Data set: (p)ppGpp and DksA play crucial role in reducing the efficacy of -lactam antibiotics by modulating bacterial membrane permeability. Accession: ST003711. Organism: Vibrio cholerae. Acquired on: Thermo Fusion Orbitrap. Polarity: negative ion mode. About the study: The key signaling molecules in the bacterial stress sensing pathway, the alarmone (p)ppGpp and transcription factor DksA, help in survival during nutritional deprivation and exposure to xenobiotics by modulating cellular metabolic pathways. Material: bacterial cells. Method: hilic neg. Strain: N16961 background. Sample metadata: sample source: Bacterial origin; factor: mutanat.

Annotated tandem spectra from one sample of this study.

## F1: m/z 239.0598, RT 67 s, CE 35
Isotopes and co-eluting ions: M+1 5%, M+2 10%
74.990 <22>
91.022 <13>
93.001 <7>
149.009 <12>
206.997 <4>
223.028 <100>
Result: Formula C8H16O6S ([M-H]-), rings plus double bonds: 1. No structure assigned.
Peaks: 223.028 C7H11O6S- (CH4 lost); 149.009 C4H5O6- (C4H10S lost); 93.001 C2H5O2S- (C6H10O4 lost); 91.022 C3H7OS- (C5H8O5 lost); 74.990 C2H3OS- (C6H12O5 lost)

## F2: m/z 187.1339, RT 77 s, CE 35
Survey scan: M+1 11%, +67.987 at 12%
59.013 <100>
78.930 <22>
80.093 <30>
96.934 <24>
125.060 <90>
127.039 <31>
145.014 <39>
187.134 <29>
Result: Likely formula C10H20O3 ([M-H]-, ion C10H19O3-).
Peaks: 187.134 C10H19O3- (precursor); 125.060 C7H9O2- (C3H10O lost); 59.013 C2H3O2- (C8H16O lost)
Possible structures for C10H20O3 [M-H]- (probability): 3-Hydroxydecanoic acid, CCCCCCCC(O)CC(=O)O 0.26; other 0.74

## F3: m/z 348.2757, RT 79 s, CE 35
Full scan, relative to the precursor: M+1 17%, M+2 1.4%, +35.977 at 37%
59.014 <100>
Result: Ion formula probably C18H38NO5-.
Peaks: 59.014 C2H3O2-
Possible structures for C18H39NO5 [M-H]- (probability): 6-(dodecylamino)hexane-1,2,3,4,5-pentol, CCCCCCCCCCCCNCC(O)C(O)C(O)C(O)CO 0.16; 6-(dihexylamino)hexane-1,2,3,4,5-pentol, CCCCCCN(CCCCCC)CC(O)C(O)C(O)C(O)CO 0.04; CCCCCCCCCCCCNC(O)CC(O)C(O)C(O)CO 0.03; other 0.77

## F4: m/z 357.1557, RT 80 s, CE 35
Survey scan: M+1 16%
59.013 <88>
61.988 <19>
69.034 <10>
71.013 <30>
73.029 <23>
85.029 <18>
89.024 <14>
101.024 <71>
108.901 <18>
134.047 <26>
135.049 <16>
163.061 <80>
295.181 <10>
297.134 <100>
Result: Composition C17H25O8-; not identified further.
Peaks: 297.134 C15H21O6- (C2H4O2 lost); 163.061 C6H11O5- (C11H14O3 lost); 101.024 C4H5O3-; 89.024 C3H5O3-; 85.029 C4H5O2-; 73.029 C3H5O2-; 71.013 C3H3O2-; 69.034 C4H5O-; 59.013 C2H3O2-

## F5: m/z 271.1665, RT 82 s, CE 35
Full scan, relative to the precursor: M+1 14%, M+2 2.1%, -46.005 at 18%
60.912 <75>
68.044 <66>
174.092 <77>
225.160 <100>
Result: Composition C13H23N2O4-; not identified further.
Peaks: 225.160 C12H21N2O2- (CH2O2 lost); 174.092 C11H12NO- (C2H11NO3 lost)

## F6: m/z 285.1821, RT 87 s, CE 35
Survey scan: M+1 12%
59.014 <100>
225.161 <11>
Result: Ion formula probably C14H25N2O4-.
Peaks: 225.161 C12H21N2O2- (C2H4O2 lost); 59.014 C2H3O2-

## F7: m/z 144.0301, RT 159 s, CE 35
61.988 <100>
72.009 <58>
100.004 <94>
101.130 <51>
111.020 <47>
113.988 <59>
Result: Composition C5H6NO4-; not identified further.
Peaks: 100.004 C3H2NO3- (C2H4O lost); 72.009 C2H2NO2- (C3H4O2 lost)

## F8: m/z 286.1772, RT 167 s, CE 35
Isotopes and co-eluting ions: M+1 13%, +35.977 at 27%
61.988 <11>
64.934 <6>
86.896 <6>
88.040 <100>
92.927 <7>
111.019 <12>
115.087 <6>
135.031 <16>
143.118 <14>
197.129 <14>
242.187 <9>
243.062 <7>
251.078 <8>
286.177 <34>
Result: Composition C13H24N3O4-; not identified further.
Peaks: 286.177 C13H24N3O4- (precursor); 242.187 C12H24N3O2- (CO2 lost); 197.129 C10H17N2O2- (C3H7NO2 lost); 143.118 C7H15N2O- (C6H9NO3 lost); 115.087 C5H11N2O- (C8H13NO3 lost); 111.019 C4H3N2O2- (C9H21NO2 lost); 88.040 C3H6NO2- (C10H18N2O2 lost)

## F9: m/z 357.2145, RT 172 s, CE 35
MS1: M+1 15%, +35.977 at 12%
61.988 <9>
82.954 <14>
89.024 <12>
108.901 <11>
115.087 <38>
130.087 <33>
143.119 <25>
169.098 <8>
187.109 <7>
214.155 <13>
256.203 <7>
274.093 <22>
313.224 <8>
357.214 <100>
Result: Composition C16H29N4O5-; not identified further. Likely class: Polypeptides.
Peaks: 357.214 C16H29N4O5- (precursor); 313.224 C15H29N4O3- (CO2 lost); 256.203 C13H26N3O2- (C3H3NO3 lost); 214.155 C10H20N3O2- (C6H9NO3 lost); 187.109 C8H15N2O3- (C8H14N2O2 lost); 169.098 C8H13N2O2- (C8H16N2O3 lost); 143.119 C7H15N2O-; 130.087 C6H12NO2-; 115.087 C5H11N2O-; 89.024 C3H5O3-

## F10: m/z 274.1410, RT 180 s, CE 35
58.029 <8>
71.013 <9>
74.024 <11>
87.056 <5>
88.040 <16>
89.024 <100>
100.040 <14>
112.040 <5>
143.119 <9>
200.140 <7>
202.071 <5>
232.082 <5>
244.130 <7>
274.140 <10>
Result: Likely formula C11H21N3O5 ([M-H]-, ion C11H20N3O5-).
Peaks: 274.140 C11H20N3O5- (precursor); 244.130 C10H18N3O4- (CH2O lost); 202.071 C8H12NO5- (C3H8N2 lost); 200.140 C9H18N3O2- (C2H2O3 lost); 143.119 C7H15N2O- (C4H5NO4 lost); 112.040 C5H6NO2- (C6H14N2O3 lost); 100.040 C4H6NO2- (C7H14N2O3 lost); 89.024 C3H5O3- (C8H15N3O2 lost); 88.040 C3H6NO2- (C8H14N2O3 lost); 87.056 C3H7N2O- (C8H13NO4 lost); 74.024 C2H4NO2-; 71.013 C3H3O2-; 58.029 C2H4NO-

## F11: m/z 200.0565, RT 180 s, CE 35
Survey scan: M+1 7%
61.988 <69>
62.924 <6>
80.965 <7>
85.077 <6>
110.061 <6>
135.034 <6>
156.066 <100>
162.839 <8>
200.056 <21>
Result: Ion formula probably C8H10NO5-.
Peaks: 200.056 C8H10NO5- (precursor); 156.066 C7H10NO3- (CO2 lost); 110.061 C6H8NO- (C2H2O4 lost)

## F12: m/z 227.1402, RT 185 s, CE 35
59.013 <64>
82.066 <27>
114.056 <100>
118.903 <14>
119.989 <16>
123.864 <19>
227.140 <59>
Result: Likely formula C11H20N2O3 ([M-H]-, ion C11H19N2O3-). Likely class: Carboxylic acids and derivatives.
Peaks: 227.140 C11H19N2O3- (precursor); 114.056 C5H8NO2- (C6H11NO lost); 82.066 C5H8N- (C6H11NO3 lost); 59.013 C2H3O2- (C9H16N2O lost)
Possible structures for C11H20N2O3 [M-H]- (probability): H-Ile-Pro-OH, CCC(C)C(N)C(=O)N1CCCC1C(=O)O 0.06; Leucylproline, CC(C)CC(N)C(=O)N1CCCC1C(=O)O 0.06; other 0.88
